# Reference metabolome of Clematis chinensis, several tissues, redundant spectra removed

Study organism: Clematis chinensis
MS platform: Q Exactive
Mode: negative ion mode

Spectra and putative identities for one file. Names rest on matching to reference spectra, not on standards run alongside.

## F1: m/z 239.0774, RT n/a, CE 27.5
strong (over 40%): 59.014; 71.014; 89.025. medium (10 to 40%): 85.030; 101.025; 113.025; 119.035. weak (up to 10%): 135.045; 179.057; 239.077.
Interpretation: Composition C8H15O8-; not identified further.
Peaks:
- 59.014 C2H3O2-
- 71.014 C3H3O2-
- 85.030 C4H5O2-
- 89.025 C3H5O3-
- 101.025 C4H5O3-
- 113.025 C5H5O3-
- 119.035 C4H7O4-
- 179.057 C6H11O6- loss of C2H4O2
- 239.077 C8H15O8- precursor
Ranked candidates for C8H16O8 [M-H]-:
- 2-(2,2-dihydroxyethoxy)-6-(hydroxymethyl)oxane-3,4,5-triol, OCC1OC(OCC(O)O)C(O)C(O)C1O, p=0.11
- glycero-galacto-Octulose, OCC(O)C1OC(O)(CO)C(O)C(O)C1O, p=0.06
- 2-(1,2-dihydroxyethoxy)-6-(hydroxymethyl)oxane-3,4,5-triol, OCC(O)OC1OC(CO)C(O)C(O)C1O, p=0.05
- 6-(1,2,3-trihydroxypropyl)oxane-2,3,4,5-tetrol, OCC(O)C(O)C1OC(O)C(O)C(O)C1O, p=0.04
- something else, p=0.74

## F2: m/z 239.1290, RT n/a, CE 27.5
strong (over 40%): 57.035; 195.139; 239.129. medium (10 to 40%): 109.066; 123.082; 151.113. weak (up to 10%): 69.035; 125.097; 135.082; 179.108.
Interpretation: Ion C13H19O4-, likely [M-H]- of C13H20O4; structure open.
Peaks:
- 57.035 C3H5O-
- 69.035 C4H5O-
- 109.066 C7H9O-
- 123.082 C8H11O-
- 125.097 C8H13O-
- 135.082 C9H11O-
- 151.113 C10H15O- loss of C3H4O3
- 179.108 C11H15O2- loss of C2H4O2
- 195.139 C12H19O2- loss of CO2
- 239.129 C13H19O4- precursor

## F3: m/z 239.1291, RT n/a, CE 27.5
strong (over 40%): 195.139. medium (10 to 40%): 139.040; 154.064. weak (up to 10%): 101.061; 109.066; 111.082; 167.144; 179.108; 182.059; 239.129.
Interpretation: Ion C13H19O4-, likely [M-H]- of C13H20O4; structure open.
Peaks:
- 101.061 C5H9O2-
- 109.066 C7H9O-
- 111.082 C7H11O-
- 139.040 C7H7O3-
- 154.064 C8H10O3-•
- 167.144 C11H19O- loss of C2O3
- 179.108 C11H15O2- loss of C2H4O2
- 195.139 C12H19O2- loss of CO2
- 239.129 C13H19O4- precursor
Ranked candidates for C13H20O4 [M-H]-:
- CC(C)CC(=O)C1=C(O)C(CC(C)C)OC1=O, p=0.07
- CC(C)(C)C(=O)C1(O)OC(=O)C=C1C(C)(C)C (in silico), p=0.07
- something else, p=0.86

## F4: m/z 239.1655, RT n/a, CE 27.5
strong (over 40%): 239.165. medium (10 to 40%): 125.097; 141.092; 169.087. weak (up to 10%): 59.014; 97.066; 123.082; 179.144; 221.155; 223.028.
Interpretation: Ion C14H23O3-, likely [M-H]- of C14H24O3; structure open.
Peaks:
- 59.014 C2H3O2-
- 97.066 C6H9O-
- 123.082 C8H11O-
- 125.097 C8H13O-
- 141.092 C8H13O2- loss of C6H10O
- 169.087 C9H13O3- loss of C5H10
- 179.144 C12H19O- loss of C2H4O2
- 221.155 C14H21O2- loss of H2O
- 239.165 C14H23O3- precursor

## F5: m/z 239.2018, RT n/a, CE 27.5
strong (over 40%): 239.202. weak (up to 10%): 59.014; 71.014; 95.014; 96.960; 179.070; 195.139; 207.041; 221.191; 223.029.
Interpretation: Composition C15H27O2-; not identified further.
Peaks:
- 59.014 C2H3O2-
- 71.014 C3H3O2-
- 195.139 C12H19O2- loss of C3H8
- 221.191 C15H25O- loss of H2O
- 239.202 C15H27O2- precursor

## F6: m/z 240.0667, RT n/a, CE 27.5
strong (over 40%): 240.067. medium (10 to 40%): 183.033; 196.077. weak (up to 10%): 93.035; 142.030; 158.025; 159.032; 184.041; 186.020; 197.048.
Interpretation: Ion C14H10NO3-, likely [M-H]- of C14H11NO3; structure open.
Peaks:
- 93.035 C6H5O-
- 159.032 C9H5NO2-•
- 184.041 C11H6NO2- loss of C3H4O
- 196.077 C13H10NO- loss of CO2
- 197.048 C12H7NO2-•
- 240.067 C14H10NO3- precursor
Ranked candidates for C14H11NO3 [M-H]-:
- 7-Ethoxyresorufin, CCOc1ccc2nc3ccc(=O)cc-3oc2c1, p=0.37
- something else, p=0.63

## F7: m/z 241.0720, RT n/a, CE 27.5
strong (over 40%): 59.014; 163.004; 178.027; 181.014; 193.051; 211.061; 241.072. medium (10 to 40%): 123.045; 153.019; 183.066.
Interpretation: Composition C11H13O6-; not identified further.
Peaks:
- 59.014 C2H3O2-
- 123.045 C7H7O2-
- 153.019 C7H5O4- loss of C4H8O2
- 178.027 C9H6O4-•
- 181.014 C8H5O5- loss of C3H8O
- 183.066 C9H11O4- loss of C2H2O2
- 193.051 C10H9O4- loss of CH4O2
- 211.061 C10H11O5- loss of CH2O
- 241.072 C11H13O6- precursor

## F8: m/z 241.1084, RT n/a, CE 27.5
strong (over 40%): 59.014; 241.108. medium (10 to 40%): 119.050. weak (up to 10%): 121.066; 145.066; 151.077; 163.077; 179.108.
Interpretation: Composition C12H17O5-; not identified further.
Peaks:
- 59.014 C2H3O2-
- 119.050 C8H7O-
- 151.077 C9H11O2- loss of C3H6O3
- 163.077 C10H11O2- loss of C2H6O3
- 241.108 C12H17O5- precursor

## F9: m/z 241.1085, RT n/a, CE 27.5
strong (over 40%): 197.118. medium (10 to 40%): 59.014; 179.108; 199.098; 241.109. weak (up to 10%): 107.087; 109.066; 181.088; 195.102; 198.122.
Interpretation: Ion C12H17O5-, likely [M-H]- of C12H18O5; structure open.
Peaks:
- 59.014 C2H3O2-
- 179.108 C11H15O2- loss of CH2O3
- 195.102 C11H15O3- loss of CH2O2
- 197.118 C11H17O3- loss of CO2
- 199.098 C10H15O4- loss of C2H2O
- 241.109 C12H17O5- precursor

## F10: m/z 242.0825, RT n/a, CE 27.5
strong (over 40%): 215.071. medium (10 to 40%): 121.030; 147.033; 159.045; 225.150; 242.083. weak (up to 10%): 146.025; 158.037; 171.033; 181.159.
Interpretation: Best ion formula, uncertain: C14H12NO3-.
Peaks:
- 121.030 C7H5O2-
- 147.033 C8H5NO2-•
- 159.045 C10H7O2- loss of C4H5NO
- 215.071 C13H11O3- loss of HCN
- 242.083 C14H12NO3- precursor

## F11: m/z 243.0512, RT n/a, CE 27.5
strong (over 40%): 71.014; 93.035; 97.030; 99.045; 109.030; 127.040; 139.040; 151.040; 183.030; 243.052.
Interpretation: Composition C10H11O7-; not identified further.
Peaks:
- 71.014 C3H3O2-
- 93.035 C6H5O-
- 97.030 C5H5O2-
- 99.045 C5H7O2-
- 109.030 C6H5O2-
- 127.040 C6H7O3-
- 139.040 C7H7O3-
- 151.040 C8H7O3- loss of C2H4O4
- 183.030 C8H7O5- loss of C2H4O2
- 243.052 C10H11O7- precursor

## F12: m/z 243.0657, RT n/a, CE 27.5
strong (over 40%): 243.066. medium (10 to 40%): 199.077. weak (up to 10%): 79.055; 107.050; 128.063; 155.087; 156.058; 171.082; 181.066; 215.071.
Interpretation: Composition C14H11O4-; not identified further.
Peaks:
- 79.055 C6H7-
- 107.050 C7H7O-
- 128.063 C10H8-•
- 155.087 C12H11- loss of C2O4
- 156.058 C11H8O-•
- 171.082 C12H11O- loss of C2O3
- 181.066 C13H9O- loss of CH2O3
- 199.077 C13H11O2- loss of CO2
- 215.071 C13H11O3- loss of CO
- 243.066 C14H11O4- precursor

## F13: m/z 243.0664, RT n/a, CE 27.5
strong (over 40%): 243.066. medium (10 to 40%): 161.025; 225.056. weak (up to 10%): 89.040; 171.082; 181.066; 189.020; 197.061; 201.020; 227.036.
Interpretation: Composition C14H11O4-; not identified further.
Peaks:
- 89.040 C7H5-
- 161.025 C9H5O3- loss of C5H6O
- 171.082 C12H11O- loss of C2O3
- 181.066 C13H9O- loss of CH2O3
- 197.061 C13H9O2- loss of CH2O2
- 225.056 C14H9O3- loss of H2O
- 227.036 C13H7O4- loss of CH4
- 243.066 C14H11O4- precursor

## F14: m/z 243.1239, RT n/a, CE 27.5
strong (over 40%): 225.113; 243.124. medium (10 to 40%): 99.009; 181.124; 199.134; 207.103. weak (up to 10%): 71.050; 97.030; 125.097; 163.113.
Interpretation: Level 2: 4-Oxododecanedioic acid | C12H20O5 | [M-H]- | O=C(O)CCCCCCCC(=O)CCC(=O)O In shorthand, FA 12:2;O3. Compound class: Keto acids and derivatives.
Peaks:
- 71.050 C4H7O-
- 97.030 C5H5O2-
- 99.009 C4H3O3-
- 125.097 C8H13O-
- 163.113 C11H15O- loss of CH4O4
- 181.124 C11H17O2- loss of CH2O3
- 199.134 C11H19O3- loss of CO2
- 207.103 C12H15O3- loss of 2 H2O
- 225.113 C12H17O4- loss of H2O
- 243.124 C12H19O5- precursor

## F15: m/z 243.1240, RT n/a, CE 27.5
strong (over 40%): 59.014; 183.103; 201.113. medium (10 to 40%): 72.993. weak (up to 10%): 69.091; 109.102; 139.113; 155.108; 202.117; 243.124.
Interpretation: Composition C12H19O5-; not identified further.
Peaks:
- 59.014 C2H3O2-
- 72.993 C2HO3-
- 155.108 C9H15O2- loss of C3H4O3
- 183.103 C10H15O3- loss of C2H4O2
- 201.113 C10H17O4- loss of C2H2O
- 243.124 C12H19O5- precursor

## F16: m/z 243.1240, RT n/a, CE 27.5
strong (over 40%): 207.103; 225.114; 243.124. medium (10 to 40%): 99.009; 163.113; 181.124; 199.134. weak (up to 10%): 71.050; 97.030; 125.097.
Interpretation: C12H20O5, seen as [M-H]-. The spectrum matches 4-Oxododecanedioic acid, O=C(O)CCCCCCCC(=O)CCC(=O)O (MSI level 2). Belongs to Organic acids and derivatives / Keto acids and derivatives.
Peaks:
- 71.050 C4H7O-
- 97.030 C5H5O2-
- 99.009 C4H3O3-
- 125.097 C8H13O-
- 163.113 C11H15O- loss of CH4O4
- 181.124 C11H17O2- loss of CH2O3
- 199.134 C11H19O3- loss of CO2
- 207.103 C12H15O3- loss of 2 H2O
- 225.114 C12H17O4- loss of H2O
- 243.124 C12H19O5- precursor

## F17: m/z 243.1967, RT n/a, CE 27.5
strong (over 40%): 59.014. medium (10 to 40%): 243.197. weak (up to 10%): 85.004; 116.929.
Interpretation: Ion C14H27O3-, likely [M-H]- of C14H28O3; structure open.
Peaks:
- 59.014 C2H3O2-
- 243.197 C14H27O3- precursor
Ranked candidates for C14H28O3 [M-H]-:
- hydroxytetradecanoate, CCCCCCCCCCCC(O)CC(=O)O, p=0.49
- something else, p=0.51

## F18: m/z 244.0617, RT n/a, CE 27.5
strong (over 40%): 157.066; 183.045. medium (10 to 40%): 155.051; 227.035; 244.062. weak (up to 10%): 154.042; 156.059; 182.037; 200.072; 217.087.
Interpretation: Ion C13H10NO4-, likely [M-H]- of C13H11NO4; structure open.
Peaks:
- 155.051 C11H7O- loss of C2H3NO3
- 157.066 C11H9O- loss of C2HNO3
- 183.045 C12H7O2- loss of CH3NO2
- 200.072 C12H10NO2- loss of CO2
- 227.035 C13H7O4- loss of NH3
- 244.062 C13H10NO4- precursor
Ranked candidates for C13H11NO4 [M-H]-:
- 2-amino-3-furo[2,3-f][1]benzofuran-4-ylpropanoic acid, NC(Cc1c2ccoc2cc2ccoc12)C(=O)O, p=0.08
- 2-amino-3-(5,6-dioxonaphthalen-2-yl)propanoic acid, NC(Cc1ccc2c(c1)C=CC(=O)C2=O)C(=O)O, p=0.04
- something else, p=0.88

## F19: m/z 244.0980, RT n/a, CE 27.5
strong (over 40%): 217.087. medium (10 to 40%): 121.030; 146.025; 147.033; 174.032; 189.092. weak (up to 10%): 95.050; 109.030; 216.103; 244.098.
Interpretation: Ion C14H14NO3-, likely [M-H]- of C14H15NO3; structure open.
Peaks:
- 95.050 C6H7O-
- 109.030 C6H5O2-
- 121.030 C7H5O2-
- 147.033 C8H5NO2-•
- 174.032 C10H6O3-•
- 189.092 C12H13O2- loss of C2HNO
- 216.103 C13H14NO2- loss of CO
- 217.087 C13H13O3- loss of HCN
- 244.098 C14H14NO3- precursor

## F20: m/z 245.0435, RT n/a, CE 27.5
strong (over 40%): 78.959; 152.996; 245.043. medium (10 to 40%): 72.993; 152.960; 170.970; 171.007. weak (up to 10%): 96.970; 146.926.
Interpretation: Composition C6H14O8P-; not identified further.
Peaks:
- 72.993 C2HO3-
- 78.959 O3P-
- 96.970 H2O4P-
- 152.996 C3H6O5P- loss of C3H8O3
- 170.970 C2H4O7P- loss of C4H10O
- 171.007 C3H8O6P- loss of C3H6O2
- 245.043 C6H14O8P- precursor

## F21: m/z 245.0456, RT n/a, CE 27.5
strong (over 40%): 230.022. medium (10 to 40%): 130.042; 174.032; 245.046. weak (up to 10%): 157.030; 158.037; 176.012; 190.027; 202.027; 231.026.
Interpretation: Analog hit: Gentisin | COc1cc(O)c2c(=O)c3cc(O)ccc3oc2c1 | [M-H]- | delta -12.0000 | -C. Formula C13H10O5, [M-H]-. The formula is firmer than the structure.
Peaks:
- 130.042 C9H6O-•
- 174.032 C10H6O3-•
- 245.046 C13H9O5- precursor

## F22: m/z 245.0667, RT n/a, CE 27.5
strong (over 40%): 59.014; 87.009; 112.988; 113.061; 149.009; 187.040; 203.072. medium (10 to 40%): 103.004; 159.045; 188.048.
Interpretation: Composition C10H13O7-; not identified further.
Peaks:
- 59.014 C2H3O2-
- 87.009 C3H3O3-
- 103.004 C3H3O4-
- 112.988 C4HO4-
- 113.061 C6H9O2-
- 149.009 C4H5O6- loss of C6H8O
Ranked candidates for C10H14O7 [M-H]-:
- CCCC=CC(=O)OC(C(=O)O)C(O)C(=O)O (in silico), p=0.11
- Cc1oc(C(O)C(O)C(O)CO)cc1C(=O)O, p=0.06
- C#CCC(O)C1OC(O)(C(=O)O)CC(O)C1O, p=0.04
- something else, p=0.79

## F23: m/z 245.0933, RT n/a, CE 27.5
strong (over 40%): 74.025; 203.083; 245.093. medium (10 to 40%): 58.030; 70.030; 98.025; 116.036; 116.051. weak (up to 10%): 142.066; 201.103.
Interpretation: N-Acetyltryptophan, C13H14N2O3, [M-H]-, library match (level 2). SMILES CC(=O)NC(Cc1c[nH]c2ccccc12)C(=O)O. Class: Carboxylic acids and derivatives.
Peaks:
- 58.030 C2H4NO-
- 70.030 C3H4NO-
- 74.025 C2H4NO2- glycinate
- 98.025 C4H4NO2-
- 116.036 C4H6NO3-
- 116.051 C8H6N-
- 142.066 C10H8N-
- 201.103 C12H13N2O- loss of CO2
- 203.083 C11H11N2O2- loss of C2H2O
- 245.093 C13H13N2O3- precursor

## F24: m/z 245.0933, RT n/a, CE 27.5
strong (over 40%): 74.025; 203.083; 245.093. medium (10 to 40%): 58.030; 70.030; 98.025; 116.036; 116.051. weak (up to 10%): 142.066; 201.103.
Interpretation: N-Acetyltryptophan, C13H14N2O3, [M-H]-, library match (level 2). SMILES CC(=O)NC(Cc1c[nH]c2ccccc12)C(=O)O. Belongs to Organic acids and derivatives / Carboxylic acids and derivatives.
Peaks:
- 58.030 C2H4NO-
- 70.030 C3H4NO-
- 74.025 C2H4NO2- glycinate
- 98.025 C4H4NO2-
- 116.036 C4H6NO3-
- 116.051 C8H6N-
- 142.066 C10H8N-
- 201.103 C12H13N2O- loss of CO2
- 203.083 C11H11N2O2- loss of C2H2O
- 245.093 C13H13N2O3- precursor

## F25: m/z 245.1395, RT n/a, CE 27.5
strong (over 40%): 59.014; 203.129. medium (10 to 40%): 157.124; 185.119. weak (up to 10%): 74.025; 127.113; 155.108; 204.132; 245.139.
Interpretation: Composition C12H21O5-; not identified further.
Peaks:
- 59.014 C2H3O2-
- 127.113 C8H15O-
- 157.124 C9H17O2- loss of C3H4O3
- 185.119 C10H17O3- loss of C2H4O2
- 203.129 C10H19O4- loss of C2H2O
- 245.139 C12H21O5- precursor

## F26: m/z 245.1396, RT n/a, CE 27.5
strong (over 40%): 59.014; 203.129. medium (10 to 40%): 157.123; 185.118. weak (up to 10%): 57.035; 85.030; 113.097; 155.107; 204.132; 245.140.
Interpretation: Composition C12H21O5-; not identified further.
Peaks:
- 59.014 C2H3O2-
- 85.030 C4H5O2-
- 157.123 C9H17O2- loss of C3H4O3
- 185.118 C10H17O3- loss of C2H4O2
- 203.129 C10H19O4- loss of C2H2O
- 245.140 C12H21O5- precursor

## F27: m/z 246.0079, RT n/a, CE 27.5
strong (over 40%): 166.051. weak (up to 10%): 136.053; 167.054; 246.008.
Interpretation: Ion C8H8NO6S-, likely [M-H]- of C8H9NO6S; structure open. Likely class: Organic sulfuric acids and derivatives.
Peaks:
- 166.051 C8H8NO3- loss of SO3
- 246.008 C8H8NO6S- precursor

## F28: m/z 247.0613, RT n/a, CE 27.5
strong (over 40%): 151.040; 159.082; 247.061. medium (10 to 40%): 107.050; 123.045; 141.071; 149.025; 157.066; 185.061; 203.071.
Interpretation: Ion C13H11O5-, likely [M-H]- of C13H12O5; structure open.
Peaks:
- 107.050 C7H7O-
- 123.045 C7H7O2-
- 141.071 C11H9-
- 149.025 C8H5O3- loss of C5H6O2
- 151.040 C8H7O3- loss of C5H4O2
- 157.066 C11H9O- loss of C2H2O4
- 159.082 C11H11O- loss of C2O4
- 185.061 C12H9O2- loss of CH2O3
- 203.071 C12H11O3- loss of CO2
- 247.061 C13H11O5- precursor
Ranked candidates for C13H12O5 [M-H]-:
- CC1=CC(OC=C2C(=O)OC3C=CCC23)OC1=O, p=0.22
- CC1=CC(OC(=O)C2=COC3C=CCC23)OC1=O, p=0.03
- something else, p=0.75

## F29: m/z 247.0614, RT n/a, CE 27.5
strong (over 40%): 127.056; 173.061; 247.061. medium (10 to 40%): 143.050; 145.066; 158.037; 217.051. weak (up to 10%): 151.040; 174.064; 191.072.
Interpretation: Ion C13H11O5-, likely [M-H]- of C13H12O5; structure open.
Peaks:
- 127.056 C10H7-
- 143.050 C10H7O-
- 145.066 C10H9O-
- 158.037 C10H6O2-•
- 173.061 C11H9O2- loss of C2H2O3
- 191.072 C11H11O3- loss of C2O2
- 217.051 C12H9O4- loss of CH2O
- 247.061 C13H11O5- precursor
Ranked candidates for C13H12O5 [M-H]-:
- 5-(7-methoxy-1,3-benzodioxol-5-yl)penta-2,4-dienoic acid, COc1cc(C=CC=CC(=O)O)cc2c1OCO2, p=0.29
- COc1ccc(C=CC(=O)O)cc1C=CC(=O)O, p=0.12
- O=C1OCC2C1Cc1cc3c(cc1C2O)OCO3, p=0.10
- 3-[3-(1,3-benzodioxol-5-yl)oxetan-3-yl]prop-2-enoic acid, O=C(O)C=CC1(c2ccc3c(c2)OCO3)COC1, p=0.05
- COc1cc(C=CC(=O)O)ccc1C=CC(=O)O, p=0.05
- something else, p=0.39

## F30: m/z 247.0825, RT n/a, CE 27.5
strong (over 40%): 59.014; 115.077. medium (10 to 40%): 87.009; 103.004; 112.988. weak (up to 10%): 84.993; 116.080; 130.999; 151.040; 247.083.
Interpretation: Ion C10H15O7-, likely [M-H]- of C10H16O7; structure open.
Peaks:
- 59.014 C2H3O2-
- 87.009 C3H3O3-
- 103.004 C3H3O4-
- 112.988 C4HO4-
- 115.077 C6H11O2-
- 247.083 C10H15O7- precursor

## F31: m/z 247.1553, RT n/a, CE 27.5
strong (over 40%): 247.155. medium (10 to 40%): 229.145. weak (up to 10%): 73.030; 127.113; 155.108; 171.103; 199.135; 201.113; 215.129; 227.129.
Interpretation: Ion C12H23O5-, likely [M-H]- of C12H24O5; structure open.
Peaks:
- 73.030 C3H5O2-
- 127.113 C8H15O-
- 155.108 C9H15O2- loss of C3H8O3
- 171.103 C9H15O3- loss of C3H8O2
- 199.135 C11H19O3- loss of CH4O2
- 201.113 C10H17O4- loss of C2H6O
- 215.129 C11H19O4- loss of CH4O
- 229.145 C12H21O4- loss of H2O
- 247.155 C12H23O5- precursor
Ranked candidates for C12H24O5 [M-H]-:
- O=C(O)CCCCCCCC(O)C(O)CCO (in silico), p=0.12
- CC(O)C(O)C(O)CCCCCCCC(=O)O (in silico), p=0.06
- something else, p=0.82

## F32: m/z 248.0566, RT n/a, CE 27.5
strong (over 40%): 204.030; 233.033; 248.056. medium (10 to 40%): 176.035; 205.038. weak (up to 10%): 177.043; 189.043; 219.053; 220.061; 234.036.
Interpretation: Ion C12H10NO5-, likely [M-H]- of C12H11NO5; structure open.
Peaks:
- 176.035 C9H6NO3- loss of C3H4O2
- 204.030 C10H6NO4- loss of C2H4O
- 205.038 C10H7NO4-•
- 220.061 C11H10NO4- loss of CO
- 233.033 C11H7NO5-•
- 248.056 C12H10NO5- precursor
Ranked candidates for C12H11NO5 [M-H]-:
- Macromomycin B, C=C1Oc2cc(OC)cc(C(=O)OC)c2NC1=O, p=0.09
- COc1cc(=O)n(C)c2c(O)c3c(cc12)OCO3 (in silico), p=0.04
- COC(=O)c1cc2cc(OC)c3c(c2[nH]1)OCO3 (in silico), p=0.03
- COC(=O)c1cc2c(OC)c3c(cc2[nH]1)OCO3 (in silico), p=0.03
- something else, p=0.81

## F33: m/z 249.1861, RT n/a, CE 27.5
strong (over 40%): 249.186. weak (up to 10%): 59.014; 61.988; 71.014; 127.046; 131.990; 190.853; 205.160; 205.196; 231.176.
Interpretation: Composition C16H25O2-; not identified further. Likely class: Fatty Acyls.
Peaks:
- 59.014 C2H3O2-
- 71.014 C3H3O2-
- 205.160 C14H21O- loss of C2H4O
- 205.196 C15H25- loss of CO2
- 231.176 C16H23O- loss of H2O
- 249.186 C16H25O2- precursor

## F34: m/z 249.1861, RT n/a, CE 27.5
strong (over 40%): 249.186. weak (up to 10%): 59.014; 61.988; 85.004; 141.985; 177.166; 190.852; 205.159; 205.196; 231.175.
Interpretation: Composition C16H25O2-; not identified further. Likely class: Fatty Acyls.
Peaks:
- 59.014 C2H3O2-
- 177.166 C13H21- loss of C3H4O2
- 205.159 C14H21O- loss of C2H4O
- 205.196 C15H25- loss of CO2
- 231.175 C16H23O- loss of H2O
- 249.186 C16H25O2- precursor

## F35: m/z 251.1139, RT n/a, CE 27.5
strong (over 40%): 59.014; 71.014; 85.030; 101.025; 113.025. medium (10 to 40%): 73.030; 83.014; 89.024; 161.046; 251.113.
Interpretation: Ion C10H19O7-, likely [M-H]- of C10H20O7; structure open.
Peaks:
- 59.014 C2H3O2-
- 71.014 C3H3O2-
- 73.030 C3H5O2-
- 83.014 C4H3O2-
- 85.030 C4H5O2-
- 89.024 C3H5O3-
- 101.025 C4H5O3-
- 113.025 C5H5O3-
- 161.046 C6H9O5- loss of C4H10O2
- 251.113 C10H19O7- precursor

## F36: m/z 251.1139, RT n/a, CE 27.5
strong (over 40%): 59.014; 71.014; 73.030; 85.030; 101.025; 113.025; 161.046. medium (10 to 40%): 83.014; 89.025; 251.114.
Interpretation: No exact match. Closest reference: a known compound, CCCCCOC1(CO)OCC(O)C(O)C1O ([M-H]- 249.1344), shifted by +1.9793 (+O -CH2). Formula C10H20O7, [M-H]-. Treat the relationship as a lead only.
Peaks:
- 59.014 C2H3O2-
- 71.014 C3H3O2-
- 73.030 C3H5O2-
- 83.014 C4H3O2-
- 85.030 C4H5O2-
- 89.025 C3H5O3-
- 101.025 C4H5O3-
- 113.025 C5H5O3-
- 161.046 C6H9O5- loss of C4H10O2
- 251.114 C10H19O7- precursor

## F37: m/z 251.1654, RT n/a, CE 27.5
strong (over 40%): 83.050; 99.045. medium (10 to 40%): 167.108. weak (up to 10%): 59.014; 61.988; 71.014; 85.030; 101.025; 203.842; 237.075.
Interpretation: Composition C15H23O3-; not identified further.
Peaks:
- 59.014 C2H3O2-
- 83.050 C5H7O-
- 99.045 C5H7O2-
- 101.025 C4H5O3-
- 167.108 C10H15O2- loss of C5H8O

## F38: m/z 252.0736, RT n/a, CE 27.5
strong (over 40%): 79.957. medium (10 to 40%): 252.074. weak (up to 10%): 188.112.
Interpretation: Ion C9H18NO3S2-, likely [M-H]- of C9H19NO3S2; structure open.
Peaks:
- 188.112 C9H18NOS- loss of O2S
- 252.074 C9H18NO3S2- precursor
